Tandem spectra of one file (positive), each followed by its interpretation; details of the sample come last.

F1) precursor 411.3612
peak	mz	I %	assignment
1	411.359	100	precursor
2	191.178	99	C14H23+
3	203.179	33	C15H23+
4	221.189	24	C15H25O+
5	95.085	15	C7H11+
6	219.174	14	C15H23O+
7	207.174	12	C14H23O+
8	163.145	12
9	192.182	12
10	217.195	11	C16H25+
11	109.101	10	C8H13+
12	133.100	9
13	147.115	9	C11H15+
14	189.163	9	C14H21+
15	149.132	8	C11H17+
16	161.133	7
17	135.115	6
18	205.195	6	C15H25+
19	113.094	6
20	193.156	5
21	393.353	5
22	123.116	5	C9H15+
23	107.086	4
24	137.134	4
Interpretation: The ion is C29H47O+. Likely class: Prenol lipids. Confidence 1.00. Elutes at 12.8 min.

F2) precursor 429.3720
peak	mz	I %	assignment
1	429.371	100	precursor
2	411.359	87	C29H47O+
3	191.178	78	C14H23+
4	207.174	31	C14H23O+
5	203.177	30	C15H23+
6	221.189	27	C15H25O+
7	412.363	25
8	189.161	16
9	121.101	15
10	163.149	15
11	147.115	14
12	133.101	14
13	219.171	13
14	149.130	13
15	135.115	13	C10H15+
16	161.134	11
17	95.084	11
18	217.194	10	C16H25+
19	393.349	10	C29H45+
20	165.089	9	C10H13O2+
21	175.146	9
22	107.085	9	C8H11+
23	109.100	9	C8H13+
24	192.182	8
25	177.161	8
26	113.096	7	C7H13O+
27	123.115	6
28	205.195	6	C15H25+
Interpretation: Ion C29H49O2+, likely [M+H]+ of C29H48O2; structure open. Confidence 0.95. Elutes at 12.9 min.

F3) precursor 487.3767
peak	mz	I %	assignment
1	469.364	100	C31H49O3+
2	487.374	84	precursor
3	453.372	48
4	135.116	29	C10H15+
5	429.368	23
6	329.247	21	C22H33O2+
7	133.101	20
8	451.350	20
9	470.366	19
10	149.132	10	C11H17+
11	446.398	9
12	175.145	9
13	317.243	9
14	435.356	8
15	411.360	8	C29H47O+
16	191.177	7
17	219.205	7
18	121.102	7
19	195.134	6
20	187.151	5
21	109.102	5
22	177.133	5
23	161.130	5
24	452.358	5
25	291.226	5
26	345.207	5
27	203.179	5	C15H23+
28	81.073	5
Interpretation: The ion is C31H51O4+. Confidence 0.93. Elutes at 12.9 min.

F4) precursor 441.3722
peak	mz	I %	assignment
1	441.371	100	precursor
2	423.358	13	C30H47O+
3	191.179	8	C14H23+
4	135.117	5	C10H15+
5	109.100	5	C8H13+
6	189.163	5	C14H21+
7	161.132	4
8	233.190	4
9	121.101	4
10	159.117	4
11	147.116	4	C11H15+
12	95.086	4	C7H11+
13	215.179	4	C16H23+
14	175.147	4	C13H19+
15	203.178	3	C15H23+
16	207.173	3	C14H23O+
17	149.132	3	C11H17+
18	383.332	3
19	163.148	3	C12H19+
20	107.085	3	C8H11+
21	424.363	3
22	133.100	3
23	123.115	3	C9H15+
24	229.195	3
25	217.194	2	C16H25+
26	219.176	2
27	243.211	2
28	381.316	2
Interpretation: The ion is C30H49O2+. Likely class: Prenol lipids. Confidence 1.00. Elutes at 12.9 min.

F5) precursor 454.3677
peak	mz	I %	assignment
1	437.340	100	C30H45O2+
2	243.173	74	C17H23O+
3	419.329	57	C30H43O+
4	454.367	44	precursor
5	333.256	28
6	438.344	19
7	177.165	15
8	420.329	14
9	281.189	10	C20H25O+
10	334.260	10
11	244.181	8
12	379.298	7	C27H39O+
13	163.146	7
14	181.156	6
15	229.160	5
16	397.308	5	C27H41O2+
17	437.404	5
18	421.343	4
19	143.082	4
Interpretation: Ion C30H48NO2+, likely [M+NH4]+ of C30H44O2; structure open. Confidence 0.93. Elutes at 12.9 min.

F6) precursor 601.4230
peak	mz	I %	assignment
1	404.304	100	C29H40O+•
2	181.121	60	C11H17O2+
3	601.419	53	precursor
4	145.100	49	C11H13+
5	583.412	47	C40H55O3+
6	133.100	43
7	163.111	28	C11H15O+
8	159.118	27
9	119.084	27
10	266.202	26	C20H26+•
11	157.102	24
12	584.416	23
13	185.133	21
14	107.084	21	C8H11+
15	171.116	20	C13H15+
16	121.099	20
17	267.210	18	C20H27+
18	405.314	18	C29H41O+
19	135.117	18	C10H15+
20	105.070	18	C8H9+
21	147.115	17	C11H15+
22	197.127	17
23	137.095	16	C9H13O+
24	187.148	14	C14H19+
25	161.135	14
26	173.131	14	C13H17+
27	201.162	12	C15H21+
28	125.062	12
Interpretation: The ion is C40H57O4+. Likely class: Prenol lipids. Confidence 1.00. Elutes at 13.1 min.

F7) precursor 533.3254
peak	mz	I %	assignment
1	313.178	100	C20H25O3+
2	295.168	69	C20H23O2+
3	203.143	41	C14H19O+
4	267.173	22	C19H23O+
5	133.064	18	C9H9O+
6	107.048	14	C7H7O+
7	277.158	13	C20H21O+
8	285.185	13
9	515.313	12	C34H43O4+
10	255.135	10
11	314.182	10
12	283.171	9
13	237.125	8	C17H17O+
14	296.168	7
15	225.127	7	C16H17O+
16	175.147	7	C13H19+
17	213.128	7
18	123.078	6
19	533.323	6	precursor
20	109.100	5	C8H13+
21	147.079	5	C10H11O+
22	223.111	5	C16H15O+
23	313.232	5
24	211.111	4	C15H15O+
25	173.096	4	C12H13O+
26	253.122	4
27	295.205	4	C21H27O+
28	133.100	4
Interpretation: The ion is C34H45O5+. Confidence 0.91. Elutes at 13.1 min.

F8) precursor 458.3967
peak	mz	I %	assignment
1	423.359	100	C30H47O+
2	441.368	89	C30H49O2+
3	424.365	28
4	191.179	23	C14H23+
5	440.357	22
6	203.178	21	C15H23+
7	161.132	20
8	405.348	17	C30H45+
9	109.100	16	C8H13+
10	442.376	15	C30H50O2+•
11	175.147	15	C13H19+
12	177.160	15
13	149.132	15	C11H17+
14	245.189	15	C17H25O+
15	217.191	14
16	205.159	13
17	95.085	13	C7H11+
18	147.116	12	C11H15+
19	219.171	12
20	233.190	11
21	163.148	11
22	121.097	10
23	173.133	10
24	135.116	9	C10H15+
25	201.162	9	C15H21+
26	123.116	8	C9H15+
27	257.222	8
28	189.162	8	C14H21+
Interpretation: Ion C30H52NO2+, likely [M+NH4]+ of C30H48O2; structure open. Confidence 0.97. Elutes at 13.2 min.

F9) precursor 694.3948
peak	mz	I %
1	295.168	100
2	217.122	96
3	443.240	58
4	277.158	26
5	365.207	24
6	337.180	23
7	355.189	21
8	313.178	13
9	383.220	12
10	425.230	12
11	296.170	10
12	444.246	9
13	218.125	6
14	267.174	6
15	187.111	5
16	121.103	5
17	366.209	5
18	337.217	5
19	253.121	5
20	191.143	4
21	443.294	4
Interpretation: Unassigned. Elutes at 13.2 min.

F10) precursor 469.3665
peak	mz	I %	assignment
1	329.246	100	C22H33O2+
2	469.365	67	precursor
3	135.116	44	C10H15+
4	451.354	37	C31H47O2+
5	133.100	33
6	123.116	21	C9H15+
7	109.101	16	C8H13+
8	330.248	15
9	311.237	15
10	173.133	12
11	147.117	11
12	177.126	11	C12H17O+
13	97.100	11	C7H13+
14	95.086	11	C7H11+
15	121.100	10
16	107.086	10	C8H11+
17	149.132	10	C11H17+
18	201.162	9	C15H21+
19	187.148	9
20	175.149	9
21	452.359	8
22	149.095	8	C10H13O+
23	161.129	7
24	131.087	7
25	301.246	7
26	191.143	6	C13H19O+
27	159.117	6	C12H15+
28	245.152	6	C16H21O2+
Interpretation: The ion is C31H49O3+. Confidence 1.00. Elutes at 13.2 min.

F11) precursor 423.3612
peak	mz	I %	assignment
1	423.360	100	precursor
2	285.221	19	C20H29O+
3	405.350	17	C30H45+
4	245.191	17
5	257.188	12	C18H25O+
6	313.251	11	C22H33O+
7	137.132	11	C10H17+
8	161.135	9
9	219.209	9	C16H27+
10	123.116	8	C9H15+
11	271.204	8	C19H27O+
12	191.179	8	C14H23+
13	109.099	8
14	121.099	7
15	177.161	7
16	217.194	6	C16H25+
17	149.060	6
18	203.177	6
19	299.236	6	C21H31O+
20	201.161	6
21	163.148	6
22	246.190	6
23	175.149	5
24	281.219	5
25	215.178	5	C16H23+
26	149.134	5
27	83.085	5	C6H11+
28	111.117	4
Interpretation: The ion is C30H47O+. Confidence 0.90. Elutes at 13.3 min.

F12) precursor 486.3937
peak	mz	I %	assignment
1	329.246	100	C22H33O2+
2	469.365	50	C31H49O3+
3	451.355	39	C31H47O2+
4	330.249	14
5	347.257	11	C22H35O3+
6	123.116	10	C9H15+
7	470.368	9
8	452.358	8
9	311.234	7	C22H31O+
10	133.100	7
11	175.147	6	C13H19+
12	149.132	5	C11H17+
13	187.147	5	C14H19+
14	135.117	5	C10H15+
Interpretation: Ion C31H52NO3+, likely [M+NH4]+ of C31H48O3; structure open. Confidence 0.89. Elutes at 13.3 min.

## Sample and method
Source: Euphorbia amygdaloides
Acquired on: Maxis II q-TOF
Preparation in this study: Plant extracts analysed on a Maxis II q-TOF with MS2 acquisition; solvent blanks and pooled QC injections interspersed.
Data set: Various plant parts
